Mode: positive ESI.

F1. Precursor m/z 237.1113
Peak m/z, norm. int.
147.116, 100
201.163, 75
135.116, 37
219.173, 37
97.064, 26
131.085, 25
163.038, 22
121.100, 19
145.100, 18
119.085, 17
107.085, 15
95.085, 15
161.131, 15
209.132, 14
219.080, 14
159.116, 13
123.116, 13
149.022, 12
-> Likely formula C13H16O4 ([M+H]+, ion C13H17O4+). Confidence 0.92. It comes off at 524 s.
Annotated peaks: 95.085 = C7H11+ | 97.064 = C6H9O+ | 107.085 = C8H11+ | 119.085 = C9H11+ | 121.100 = C9H13+ | 123.116 = C9H15+ | 131.085 = C10H11+ | 135.116 = C10H15+ | 145.100 = C11H13+ (loss of C2H4O4) | 147.116 = C11H15+ (loss of C2H2O4) | 149.022 = C8H5O3+ (loss of C5H12O) | 159.116 = C12H15+ (loss of CH2O4) | 163.038 = C9H7O3+ (loss of C4H10O)

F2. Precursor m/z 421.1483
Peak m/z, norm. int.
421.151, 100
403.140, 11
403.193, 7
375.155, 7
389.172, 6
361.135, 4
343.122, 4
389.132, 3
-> Unknown. It comes off at 241 s.

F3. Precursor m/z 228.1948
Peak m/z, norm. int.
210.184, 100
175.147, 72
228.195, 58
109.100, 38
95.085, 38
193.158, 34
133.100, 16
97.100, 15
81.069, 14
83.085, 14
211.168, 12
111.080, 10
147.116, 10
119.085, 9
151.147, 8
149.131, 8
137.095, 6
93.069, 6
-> The ion is C13H26NO2+. Class: Fatty Acyls. Confidence 1.00. It comes off at 438 s.
Annotated peaks: 81.069 = C6H9+ | 83.085 = C6H11+ | 93.069 = C7H9+ | 95.085 = C7H11+ | 97.100 = C7H13+ | 109.100 = C8H13+ | 111.080 = C7H11O+ | 119.085 = C9H11+ | 133.100 = C10H13+ (loss of C3H13NO2) | 147.116 = C11H15+ (loss of C2H11NO2) | 149.131 = C11H17+ (loss of C2H9NO2) | 151.147 = C11H19+ (loss of C2H7NO2) | 175.147 = C13H19+ (loss of 2 H2O + NH3) | 193.158 = C13H21O+ (loss of H2O + NH3) | 210.184 = C13H24NO+ (loss of H2O) | 211.168 = C13H23O2+ (loss of NH3) | 228.195 = C13H26NO2+ precursor

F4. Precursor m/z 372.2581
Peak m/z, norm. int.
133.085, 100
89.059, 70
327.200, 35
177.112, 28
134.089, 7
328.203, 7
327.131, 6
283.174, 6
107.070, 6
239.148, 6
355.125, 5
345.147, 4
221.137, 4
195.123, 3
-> Likely formula C16H34O8 ([M+NH4]+, ion C16H38NO8+). Class: Organooxygen compounds. Confidence 0.96. It comes off at 178 s.
Chance of each structure for C16H34O8 [M+NH4]+: CCOCCOCCOCCOCCOCCOCCOCCO, p=30% | none of these, p=70%
Annotated peaks: 89.059 = C4H9O2+ | 107.070 = C4H11O3+ | 133.085 = C6H13O3+ | 177.112 = C8H17O4+ | 239.148 = C10H23O6+ | 283.174 = C12H27O7+ (loss of C4H11NO) | 327.200 = C14H31O8+ (loss of C2H7N)

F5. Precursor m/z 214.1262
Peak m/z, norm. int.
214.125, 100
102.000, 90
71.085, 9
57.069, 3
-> C11H19NOS, seen as [M+H]+; assigned to Octhilinone, CCCCCCCCn1sccc1=O. Confidence 0.97. It comes off at 504 s.
Chance of each structure for C11H19NOS [M+H]+: Octhilinone, CCCCCCCCn1sccc1=O, p=97% | none of these, p=3%
Annotated peaks: 71.085 = C5H11+ (piece *CCCCC) | 102.000 = C3H4NOS+ | 214.125 = C11H20NOS+ precursor

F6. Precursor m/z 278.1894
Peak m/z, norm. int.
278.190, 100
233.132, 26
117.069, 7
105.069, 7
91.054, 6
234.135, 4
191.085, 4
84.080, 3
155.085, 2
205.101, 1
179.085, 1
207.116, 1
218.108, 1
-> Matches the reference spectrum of Amitriptyline. Formula C20H23N, ion [M+H]+, structure CN(C)CCC=C1c2ccccc2CCc2ccccc21. No standard was run, so an isomer is possible. Class: Benzenoids / Dibenzocycloheptenes. It comes off at 381 s.
Annotated peaks: 84.080 = C5H10N+ | 91.054 = C7H7+ benzyl/tropylium | 105.069 = C8H9+ | 117.069 = C9H9+ | 155.085 = C12H11+ | 179.085 = C14H11+ (loss of C6H13N) | 191.085 = C15H11+ (loss of C5H13N) | 205.101 = C16H13+ (piece *C=C1c2ccccc2CCc2ccccc21) | 233.132 = C18H17+ (loss of C2H7N) | 278.190 = C20H24N+ precursor

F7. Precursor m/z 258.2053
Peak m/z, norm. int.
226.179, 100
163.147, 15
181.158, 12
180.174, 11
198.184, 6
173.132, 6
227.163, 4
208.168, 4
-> Likely formula C14H27NO3 ([M+H]+, ion C14H28NO3+). Class: Fatty Acyls. Confidence 0.97. It comes off at 483 s.
Chance of each structure for C14H27NO3 [M+H]+: COC(=O)CCCCCCCCCCCC(N)=O (in silico), p=9% | 14-amino-14-oxotetradecanoic acid, NC(=O)CCCCCCCCCCCCC(=O)O (in silico), p=3% | none of these, p=88%
Annotated peaks: 163.147 = C12H19+ (loss of C2H9NO3) | 173.132 = C13H17+ (loss of CH11NO3) | 180.174 = C12H22N+ (loss of C2H6O3) | 181.158 = C12H21O+ (loss of C2H7NO2) | 198.184 = C12H24NO+ (loss of C2H4O2) | 226.179 = C13H24NO2+ (loss of CH4O)

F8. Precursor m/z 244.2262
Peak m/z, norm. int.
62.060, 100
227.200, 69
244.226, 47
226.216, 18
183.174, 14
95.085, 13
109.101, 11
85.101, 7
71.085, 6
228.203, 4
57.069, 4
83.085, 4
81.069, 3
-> N-lauroylethanolamine, C14H29NO2, [M+H]+, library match (level 2). SMILES C(CCC)CCCCCCCC(=O)NCCO In shorthand, NAE 12:0. The spectrum does not place double bonds or branches. Class: Organic nitrogen compounds / Organonitrogen compounds. It comes off at 528 s.
Annotated peaks: 57.069 = C4H9+ | 62.060 = C2H8NO+ | 71.085 = C5H11+ | 81.069 = C6H9+ | 83.085 = C6H11+ | 85.101 = C6H13+ | 95.085 = C7H11+ | 109.101 = C8H13+ | 183.174 = C12H23O+ (loss of C2H7NO) | 226.216 = C14H28NO+ (loss of H2O) | 227.200 = C14H27O2+ (loss of NH3) | 244.226 = C14H30NO2+ precursor

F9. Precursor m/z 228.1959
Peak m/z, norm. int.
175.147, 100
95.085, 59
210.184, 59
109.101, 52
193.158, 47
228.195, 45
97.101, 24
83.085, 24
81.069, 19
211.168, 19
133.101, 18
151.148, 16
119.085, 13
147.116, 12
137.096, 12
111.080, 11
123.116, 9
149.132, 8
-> The ion is C13H26NO2+. Class: Fatty Acyls. Confidence 1.00. It comes off at 499 s.
Annotated peaks: 81.069 = C6H9+ | 83.085 = C6H11+ | 95.085 = C7H11+ | 97.101 = C7H13+ | 109.101 = C8H13+ | 111.080 = C7H11O+ | 119.085 = C9H11+ | 123.116 = C9H15+ | 133.101 = C10H13+ (loss of C3H13NO2) | 147.116 = C11H15+ (loss of C2H11NO2) | 149.132 = C11H17+ (loss of C2H9NO2) | 151.148 = C11H19+ (loss of C2H7NO2) | 175.147 = C13H19+ (loss of 2 H2O + NH3) | 193.158 = C13H21O+ (loss of H2O + NH3) | 210.184 = C13H24NO+ (loss of H2O) | 211.168 = C13H23O2+ (loss of NH3) | 228.195 = C13H26NO2+ precursor

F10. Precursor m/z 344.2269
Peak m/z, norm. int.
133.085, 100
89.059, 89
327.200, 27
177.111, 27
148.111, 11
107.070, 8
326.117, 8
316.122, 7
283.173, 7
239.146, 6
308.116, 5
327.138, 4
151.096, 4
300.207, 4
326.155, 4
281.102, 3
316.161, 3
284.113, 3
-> C14H30O8, seen as [M+NH4]+; assigned to heptaethylene glycol, OCCOCCOCCOCCOCCOCCOCCO. Class: Organooxygen compounds. Confidence 0.92. It comes off at 178 s.
Chance of each structure for C14H30O8 [M+NH4]+: heptaethylene glycol, OCCOCCOCCOCCOCCOCCOCCO, p=92% | none of these, p=8%
Annotated peaks: 89.059 = C4H9O2+ (piece *CCOCCO) | 107.070 = C4H11O3+ (piece *OCCOCCO) | 133.085 = C6H13O3+ (piece *CCOCCOCCO) | 151.096 = C6H15O4+ (piece *OCCOCCOCCO) | 177.111 = C8H17O4+ (piece *CCOCCOCCOCCO) | 283.173 = C12H27O7+ (piece *OCCOCCOCCOCCOCCOCCO) | 327.200 = C14H31O8+ (loss of NH3)

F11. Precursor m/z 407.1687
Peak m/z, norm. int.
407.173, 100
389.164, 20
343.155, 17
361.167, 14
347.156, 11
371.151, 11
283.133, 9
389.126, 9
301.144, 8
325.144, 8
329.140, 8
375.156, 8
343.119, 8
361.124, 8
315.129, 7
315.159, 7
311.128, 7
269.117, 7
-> No confident match or formula. It comes off at 285 s.

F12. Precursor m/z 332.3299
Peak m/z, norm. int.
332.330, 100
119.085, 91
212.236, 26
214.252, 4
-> The ion is C23H42N+. Class: Benzene and substituted derivatives. Confidence 1.00. It comes off at 552 s.
Annotated peaks: 119.085 = C9H11+ | 212.236 = C14H30N+ | 214.252 = C14H32N+ | 332.330 = C23H42N+ precursor

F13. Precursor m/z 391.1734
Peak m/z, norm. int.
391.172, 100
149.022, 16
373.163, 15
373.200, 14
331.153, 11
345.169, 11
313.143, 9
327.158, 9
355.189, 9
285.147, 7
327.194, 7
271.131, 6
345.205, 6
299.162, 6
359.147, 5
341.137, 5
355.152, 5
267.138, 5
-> Likely formula C21H26O7 ([M+H]+, ion C21H27O7+). Confidence 0.94. It comes off at 407 s.
Annotated peaks: 149.022 = C8H5O3+ | 271.131 = C17H19O3+ | 285.147 = C18H21O3+ | 299.162 = C19H23O3+ (loss of C2H4O4) | 313.143 = C19H21O4+ (loss of C2H6O3) | 327.158 = C20H23O4+ (loss of CH2O2 + H2O) | 341.137 = C20H21O5+ (loss of CH6O2) | 345.169 = C20H25O5+ (loss of CH2O2) | 355.152 = C21H23O5+ (loss of 2 H2O) | 359.147 = C20H23O6+ (loss of CH4O) | 373.163 = C21H25O6+ (loss of H2O) | 391.172 = C21H27O7+ precursor

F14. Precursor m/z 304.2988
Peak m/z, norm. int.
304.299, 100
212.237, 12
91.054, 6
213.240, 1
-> [M]+ of C21H38N: Benzododecinium, CCCCCCCCCCCC[N+](C)(C)Cc1ccccc1, or an isomer much like it. Class: Benzene and substituted derivatives. Confidence 0.97. It comes off at 529 s.
Chance of each structure for C21H38N [M]+: Benzododecinium, CCCCCCCCCCCC[N+](C)(C)Cc1ccccc1, p=97% | none of these, p=3%
Annotated peaks: 91.054 = C7H7+ | 212.237 = C14H30N+ (loss of C7H8) | 304.299 = C21H38N+ precursor

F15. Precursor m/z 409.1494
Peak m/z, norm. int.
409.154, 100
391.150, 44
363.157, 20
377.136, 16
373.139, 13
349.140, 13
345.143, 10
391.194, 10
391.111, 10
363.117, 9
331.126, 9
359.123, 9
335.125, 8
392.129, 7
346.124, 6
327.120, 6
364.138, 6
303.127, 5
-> Not annotated. It comes off at 188 s.

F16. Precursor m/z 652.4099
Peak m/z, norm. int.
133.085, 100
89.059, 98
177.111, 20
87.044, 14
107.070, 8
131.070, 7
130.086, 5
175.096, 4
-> Level 3: C28H58O15 | [M+NH4]+ | HO-PEG14-OH or isomer | O(CCOCCOCCO)CCOCCOCCOCCOCCOCCOCCOCCOCCOCCOCCO. It comes off at 252 s.
Annotated peaks: 87.044 = C4H7O2+ | 89.059 = C4H9O2+ | 131.070 = C6H11O3+ | 133.085 = C6H13O3+ | 175.096 = C8H15O4+ | 177.111 = C8H17O4+

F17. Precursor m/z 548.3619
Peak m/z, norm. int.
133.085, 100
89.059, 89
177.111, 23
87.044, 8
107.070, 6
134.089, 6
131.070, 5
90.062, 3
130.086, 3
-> Likely formula C24H50O12 ([M+NH4]+, ion C24H54NO12+). Class: Organooxygen compounds. Confidence 0.95. It comes off at 227 s.
Chance of each structure for C24H50O12 [M+NH4]+: CCOCCOCCOCCOCCOCCOCCOCCOCCOCCOCCOCCO (in silico), p=13% | none of these, p=87%
Annotated peaks: 87.044 = C4H7O2+ | 89.059 = C4H9O2+ | 107.070 = C4H11O3+ | 131.070 = C6H11O3+ | 133.085 = C6H13O3+ | 177.111 = C8H17O4+

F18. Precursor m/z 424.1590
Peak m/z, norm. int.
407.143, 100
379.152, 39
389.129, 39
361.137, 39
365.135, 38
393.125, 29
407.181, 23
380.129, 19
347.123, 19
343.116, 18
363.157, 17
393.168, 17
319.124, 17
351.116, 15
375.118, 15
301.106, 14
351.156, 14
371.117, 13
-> Not annotated. It comes off at 187 s.

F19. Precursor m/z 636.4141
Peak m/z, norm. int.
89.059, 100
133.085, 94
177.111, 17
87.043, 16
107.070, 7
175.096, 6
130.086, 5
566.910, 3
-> Likely formula C28H58O14 ([M+NH4]+, ion C28H62NO14+). Class: Organooxygen compounds. Confidence 0.92. It comes off at 246 s.
Chance of each structure for C28H58O14 [M+NH4]+: CCOCCOCCOCCOCCOCCOCCOCCOCCOCCOCCOCCOCCOCCO, p=19% | OCCOCCOCCOCCOCCOCCOCCCCOCCOCCOCCOCCOCCOCCO (in silico), p=13% | none of these, p=68%
Annotated peaks: 87.043 = C4H7O2+ | 89.059 = C4H9O2+ | 107.070 = C4H11O3+ | 133.085 = C6H13O3+ | 175.096 = C8H15O4+ | 177.111 = C8H17O4+

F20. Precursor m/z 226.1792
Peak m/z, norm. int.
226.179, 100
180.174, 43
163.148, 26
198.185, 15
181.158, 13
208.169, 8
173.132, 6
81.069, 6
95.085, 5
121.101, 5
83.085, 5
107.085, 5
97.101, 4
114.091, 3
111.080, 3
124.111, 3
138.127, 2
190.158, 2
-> The ion is C13H24NO2+. Confidence 1.00. It comes off at 392 s.
Annotated peaks: 81.069 = C6H9+ | 83.085 = C6H11+ | 95.085 = C7H11+ | 97.101 = C7H13+ | 107.085 = C8H11+ | 111.080 = C7H11O+ | 114.091 = C6H12NO+ | 121.101 = C9H13+ | 124.111 = C8H14N+ | 138.127 = C9H16N+ (loss of C4H8O2) | 163.148 = C12H19+ (loss of CH5NO2) | 173.132 = C13H17+ (loss of 2 H2O + NH3) | 180.174 = C12H22N+ (loss of CH2O2) | 181.158 = C12H21O+ (loss of CH3NO) | 190.158 = C13H20N+ (loss of 2 H2O) | 198.185 = C12H24NO+ (loss of CO) | 208.169 = C13H22NO+ (loss of H2O) | 226.179 = C13H24NO2+ precursor

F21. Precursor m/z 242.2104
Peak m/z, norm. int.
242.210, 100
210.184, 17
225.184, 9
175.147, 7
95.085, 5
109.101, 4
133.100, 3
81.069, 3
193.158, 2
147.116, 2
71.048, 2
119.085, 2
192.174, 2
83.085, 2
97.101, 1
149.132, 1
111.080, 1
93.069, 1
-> The ion is C14H28NO2+. Confidence 1.00. It comes off at 500 s.
Annotated peaks: 71.048 = C4H7O+ | 81.069 = C6H9+ | 83.085 = C6H11+ | 93.069 = C7H9+ | 95.085 = C7H11+ | 97.101 = C7H13+ | 109.101 = C8H13+ | 111.080 = C7H11O+ | 119.085 = C9H11+ | 133.100 = C10H13+ | 147.116 = C11H15+ (loss of C3H13NO2) | 149.132 = C11H17+ (loss of C3H11NO2) | 175.147 = C13H19+ (loss of CH9NO2) | 192.174 = C13H22N+ (loss of CH6O2) | 193.158 = C13H21O+ (loss of CH7NO) | 210.184 = C13H24NO+ (loss of CH4O) | 225.184 = C14H25O2+ (loss of NH3) | 242.210 = C14H28NO2+ precursor

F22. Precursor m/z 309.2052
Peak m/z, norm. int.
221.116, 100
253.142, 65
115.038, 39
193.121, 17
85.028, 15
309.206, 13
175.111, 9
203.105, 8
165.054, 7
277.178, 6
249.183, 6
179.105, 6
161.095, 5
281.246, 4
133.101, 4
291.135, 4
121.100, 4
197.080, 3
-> The ion is C18H29O4+. Confidence 0.99. It comes off at 566 s.
Annotated peaks: 85.028 = C4H5O2+ | 115.038 = C5H7O3+ | 133.101 = C10H13+ | 161.095 = C11H13O+ | 165.054 = C9H9O3+ | 175.111 = C12H15O+ | 179.105 = C11H15O2+ | 193.121 = C12H17O2+ | 221.116 = C13H17O3+ (loss of C5H12O) | 249.183 = C16H25O2+ (loss of C2H4O2) | 253.142 = C14H21O4+ (loss of C4H8) | 277.178 = C17H25O3+ (loss of CH4O) | 309.206 = C18H29O4+ precursor

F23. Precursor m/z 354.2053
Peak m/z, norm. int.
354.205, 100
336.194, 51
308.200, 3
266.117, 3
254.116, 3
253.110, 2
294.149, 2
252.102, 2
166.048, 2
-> The ion is C22H28NO3+. Confidence 1.00. It comes off at 561 s.
Annotated peaks: 254.116 = C16H16NO2+ | 266.117 = C17H16NO2+ (loss of C5H12O) | 336.194 = C22H26NO2+ (loss of H2O) | 354.205 = C22H28NO3+ precursor

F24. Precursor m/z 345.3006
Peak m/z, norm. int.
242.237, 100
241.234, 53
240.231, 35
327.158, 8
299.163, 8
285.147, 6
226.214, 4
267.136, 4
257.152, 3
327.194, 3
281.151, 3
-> Unknown. It comes off at 451 s.

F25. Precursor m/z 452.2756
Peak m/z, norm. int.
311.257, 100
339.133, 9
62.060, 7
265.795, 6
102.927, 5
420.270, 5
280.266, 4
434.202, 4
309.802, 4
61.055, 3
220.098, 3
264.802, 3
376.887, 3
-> LPE 16:1, C21H42NO7P, [M+H]+; lysophosphatidylethanolamine by its class-specific fragments. It comes off at 529 s.
Annotated peaks: 62.060 = C2H8NO+ | 311.257 = C19H35O3+

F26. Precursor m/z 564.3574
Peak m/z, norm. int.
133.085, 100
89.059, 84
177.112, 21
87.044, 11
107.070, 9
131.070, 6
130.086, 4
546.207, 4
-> [M+NH4]+ of C24H50O13. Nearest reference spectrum dodecaethylene glycol, OCCOCCOCCOCCOCCOCCOCCOCCOCCOCCOCCOCCO; the fit is partial, so an isomer is as likely. (Organic oxygen compounds / Organooxygen compounds). It comes off at 231 s.
Annotated peaks: 87.044 = C4H7O2+ | 89.059 = C4H9O2+ | 131.070 = C6H11O3+ | 133.085 = C6H13O3+ | 177.112 = C8H17O4+

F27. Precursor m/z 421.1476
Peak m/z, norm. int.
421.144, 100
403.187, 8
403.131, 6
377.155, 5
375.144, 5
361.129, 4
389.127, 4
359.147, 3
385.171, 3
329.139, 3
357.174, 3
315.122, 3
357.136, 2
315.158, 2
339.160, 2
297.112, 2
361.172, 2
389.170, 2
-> Not annotated. It comes off at 284 s.

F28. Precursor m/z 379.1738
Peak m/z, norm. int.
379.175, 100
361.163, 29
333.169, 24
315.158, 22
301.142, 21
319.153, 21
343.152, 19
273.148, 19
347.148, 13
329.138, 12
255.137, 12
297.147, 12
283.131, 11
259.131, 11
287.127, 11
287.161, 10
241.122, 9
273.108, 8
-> Likely formula C20H26O7 ([M+H]+, ion C20H27O7+). Confidence 0.93. It comes off at 381 s.
Annotated peaks: 241.122 = C16H17O2+ | 255.137 = C17H19O2+ | 259.131 = C16H19O3+ | 273.148 = C17H21O3+ | 283.131 = C18H19O3+ (loss of C2H8O4) | 287.127 = C17H19O4+ (loss of C3H8O3) | 297.147 = C19H21O3+ (loss of CH6O4) | 301.142 = C18H21O4+ (loss of C2H6O3) | 315.158 = C19H23O4+ (loss of CH2O2 + H2O) | 319.153 = C18H23O5+ (loss of C2H4O2) | 329.138 = C19H21O5+ (loss of CH6O2) | 343.152 = C20H23O5+ (loss of 2 H2O) | 361.163 = C20H25O6+ (loss of H2O) | 379.175 = C20H27O7+ precursor

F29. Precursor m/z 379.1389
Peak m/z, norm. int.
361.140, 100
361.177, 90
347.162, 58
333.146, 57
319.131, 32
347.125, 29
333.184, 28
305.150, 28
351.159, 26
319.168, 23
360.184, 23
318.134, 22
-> No annotation. It comes off at 230 s.

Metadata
Source given for the study: environmental samples
MS platform: Q Exactive
Material: deep seawater dissolved organic matter
Setting: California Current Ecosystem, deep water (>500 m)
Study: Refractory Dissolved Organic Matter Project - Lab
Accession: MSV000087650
